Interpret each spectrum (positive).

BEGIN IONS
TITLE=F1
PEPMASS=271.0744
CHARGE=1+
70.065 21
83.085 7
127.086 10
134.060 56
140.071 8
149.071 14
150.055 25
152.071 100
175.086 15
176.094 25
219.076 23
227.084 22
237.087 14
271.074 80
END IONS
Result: Ion formula probably C11H15N2O4S+. RT 77 s.
Possible structures for C11H14N2O4S [M+H]+ (probability): Cc1ncc(CO)c(C2NC(C(=O)O)CS2)c1O 0.35; Cc1ncc(CO)c(C=NC(CS)C(=O)O)c1O (in silico) 0.05; not listed 0.60
Peaks: 70.065: C4H8N+; 83.085: C6H11+; 127.086: C6H11N2O+; 134.060: C8H8NO+; 140.071: C7H10NO2+; 149.071: C8H9N2O+; 150.055: C8H8NO2+; 152.071: C8H10NO2+; 175.086: C10H11N2O+; 176.094: C10H12N2O+•; 219.076: C11H11N2O3+; 227.084: C10H15N2O2S+; 237.087: C11H13N2O4+; 271.074: C11H15N2O4S+ (precursor)

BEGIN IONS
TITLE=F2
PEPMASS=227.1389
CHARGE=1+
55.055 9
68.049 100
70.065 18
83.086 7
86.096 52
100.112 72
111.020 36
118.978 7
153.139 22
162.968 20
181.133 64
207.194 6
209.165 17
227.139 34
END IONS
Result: C11H19N2O3+; most likely C11H18N2O3 as [M+H]+. No structure assigned. Likely class: Carboxylic acids and derivatives. RT 205 s.
Possible structures for C11H18N2O3 [M+H]+ (probability): CCC(C)C(NC(=O)C1CC=CN1)C(=O)O (in silico) 0.11; not listed 0.89
Peaks: 55.055: C4H7+; 68.049: C4H6N+; 70.065: C4H8N+; 83.086: C6H11+; 86.096: C5H12N+; 100.112: C6H14N+; 153.139: C9H17N2+; 181.133: C10H17N2O+; 227.139: C11H19N2O3+ (precursor)

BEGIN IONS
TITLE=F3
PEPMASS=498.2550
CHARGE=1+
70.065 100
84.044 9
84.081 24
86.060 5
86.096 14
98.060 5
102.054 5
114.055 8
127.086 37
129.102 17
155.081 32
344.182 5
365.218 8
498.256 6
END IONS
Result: C22H36N5O8+; most likely C22H35N5O8 as [M+H]+. No structure assigned. Likely class: Polypeptides. RT 209 s.
Possible structures for C22H35N5O8 [M+H]+ (probability): CCC(C)C(NC(=O)C1CCCN1C(=O)C1CCCN1C(=O)CN)C(=O)NC(CC(=O)O)C(=O)O (in silico) 0.21; not listed 0.79
Peaks: 70.065: C4H8N+; 84.044: C4H6NO+; 84.081: C5H10N+; 86.060: C4H8NO+; 86.096: C5H12N+; 98.060: C5H8NO+; 102.054: C4H8NO2+; 114.055: C5H8NO2+; 127.086: C6H11N2O+; 155.081: C7H11N2O2+; 344.182: C15H26N3O6+; 498.256: C22H36N5O8+ (precursor)

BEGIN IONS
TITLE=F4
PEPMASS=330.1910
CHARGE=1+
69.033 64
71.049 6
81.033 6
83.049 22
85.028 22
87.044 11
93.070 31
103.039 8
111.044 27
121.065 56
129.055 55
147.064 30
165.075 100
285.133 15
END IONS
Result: The ion is C16H28NO6+. RT 250 s.
Possible structures for C16H24O6 [M+NH4]+ (probability): CCC1(c2ccc(C)cc2)OC(C(O)CO)C(C(O)CO)O1 0.14; CC(C)c1ccc(C2OC(CO)C(O)C(C(O)CO)O2)cc1 0.03; not listed 0.83
Peaks: 69.033: C4H5O+; 71.049: C4H7O+; 81.033: C5H5O+; 83.049: C5H7O+; 85.028: C4H5O2+; 87.044: C4H7O2+; 93.070: C7H9+; 103.039: C4H7O3+; 111.044: C6H7O2+; 121.065: C8H9O+; 129.055: C6H9O3+; 147.064: C6H11O4+; 165.075: C6H13O5+; 285.133: C14H21O6+

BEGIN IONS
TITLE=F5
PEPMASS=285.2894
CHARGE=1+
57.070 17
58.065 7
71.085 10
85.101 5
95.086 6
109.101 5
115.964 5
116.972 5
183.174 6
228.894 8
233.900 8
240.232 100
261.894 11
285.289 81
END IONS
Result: Level 3: C17H36N2O | [M+H]+ | N-[3-(Dimethylamino)propyl]dodecanamide or isomer | CCCCCCCCCCCC(=O)NCCCN(C)C Chain isomers are possible. RT 360 s.
Peaks: 57.070: C4H9+; 58.065: C3H8N+; 71.085: C5H11+; 85.101: C6H13+; 95.086: C7H11+; 109.101: C8H13+; 183.174: C12H23O+; 240.232: C15H30NO+; 285.289: C17H37N2O+ (precursor)

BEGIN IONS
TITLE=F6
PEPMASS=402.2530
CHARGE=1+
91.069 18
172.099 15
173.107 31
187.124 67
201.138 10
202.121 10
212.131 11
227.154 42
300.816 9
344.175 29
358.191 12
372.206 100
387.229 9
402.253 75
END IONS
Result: Ion formula probably C26H32N3O+. RT 377 s.
Peaks: 172.099: C11H12N2+•; 173.107: C11H13N2+; 187.124: C12H15N2+; 201.138: C13H17N2+; 212.131: C14H16N2+•; 227.154: C15H19N2+; 344.175: C22H22N3O+; 358.191: C23H24N3O+; 372.206: C24H26N3O+; 402.253: C26H32N3O+ (precursor)

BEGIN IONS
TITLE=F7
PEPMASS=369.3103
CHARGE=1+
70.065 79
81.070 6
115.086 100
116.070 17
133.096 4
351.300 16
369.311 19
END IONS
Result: C21H41N2O3+; most likely C21H40N2O3 as [M+H]+. No structure assigned. Likely class: Carboxylic acids and derivatives. RT 388 s.
Peaks: 70.065: C4H8N+; 81.070: C6H9+; 115.086: C5H11N2O+; 116.070: C5H10NO2+; 133.096: C5H13N2O2+; 351.300: C21H39N2O2+; 369.311: C21H41N2O3+ (precursor)

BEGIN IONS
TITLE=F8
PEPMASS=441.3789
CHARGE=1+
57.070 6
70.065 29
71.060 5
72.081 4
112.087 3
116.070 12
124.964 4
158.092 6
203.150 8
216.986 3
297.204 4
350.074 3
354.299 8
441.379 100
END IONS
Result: C24H49N4O3+; most likely C24H48N4O3 as [M+H]+. No structure assigned. Likely class: Carboxylic acids and derivatives. RT 418 s.
Possible structures for C24H48N4O3 [M+H]+ (probability): CCCCCCCCCCCCCCCC(=O)NC(CCCN=C(N)N(C)C)C(=O)O (in silico) 0.17; not listed 0.83
Peaks: 57.070: C4H9+; 70.065: C4H8N+; 71.060: C3H7N2+; 72.081: C4H10N+; 112.087: C5H10N3+; 116.070: C5H10NO2+; 158.092: C6H12N3O2+; 203.150: C8H19N4O2+; 297.204: C15H27N3O3+•; 441.379: C24H49N4O3+ (precursor)

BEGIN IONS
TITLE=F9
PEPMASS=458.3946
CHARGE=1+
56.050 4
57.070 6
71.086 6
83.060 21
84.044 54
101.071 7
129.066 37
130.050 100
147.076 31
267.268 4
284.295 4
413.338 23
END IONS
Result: C25H52N3O4+; most likely C25H48N2O4 as [M+NH4]+. No structure assigned. Likely class: Carboxylic acids and derivatives. RT 507 s.
Possible structures for C25H48N2O4 [M+NH4]+ (probability): 5-amino-2-(icosanoylamino)-5-oxopentanoic acid, CCCCCCCCCCCCCCCCCCCC(=O)NC(CCC(N)=O)C(=O)O (in silico) 0.20; not listed 0.80
Peaks: 56.050: C3H6N+; 57.070: C4H9+; 71.086: C5H11+; 83.060: C4H7N2+; 84.044: C4H6NO+; 101.071: C4H9N2O+; 129.066: C5H9N2O2+; 130.050: C5H8NO3+; 147.076: C5H11N2O3+; 267.268: C18H35O+; 284.295: C18H38NO+; 413.338: C23H45N2O4+

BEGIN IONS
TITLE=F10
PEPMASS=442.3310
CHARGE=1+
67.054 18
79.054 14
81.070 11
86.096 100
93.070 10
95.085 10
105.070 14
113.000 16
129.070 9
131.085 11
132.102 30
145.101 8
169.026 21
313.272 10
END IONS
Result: C28H44NO3+; most likely C28H43NO3 as [M+H]+. No structure assigned. Likely class: Carboxylic acids and derivatives. RT 511 s.
Peaks: 67.054: C5H7+; 79.054: C6H7+; 81.070: C6H9+; 86.096: C5H12N+; 93.070: C7H9+; 95.085: C7H11+; 105.070: C8H9+; 129.070: C10H9+; 131.085: C10H11+; 132.102: C6H14NO2+; 145.101: C11H13+

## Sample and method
Sample origin: Mus musculus
Instrument: Q Exactive
Run details: genotype: wild type; material: liver; extract: 70% methanol
Data set: BAAT knockout mouse metabolome
Tags: Mouse, bile acid, BAAT
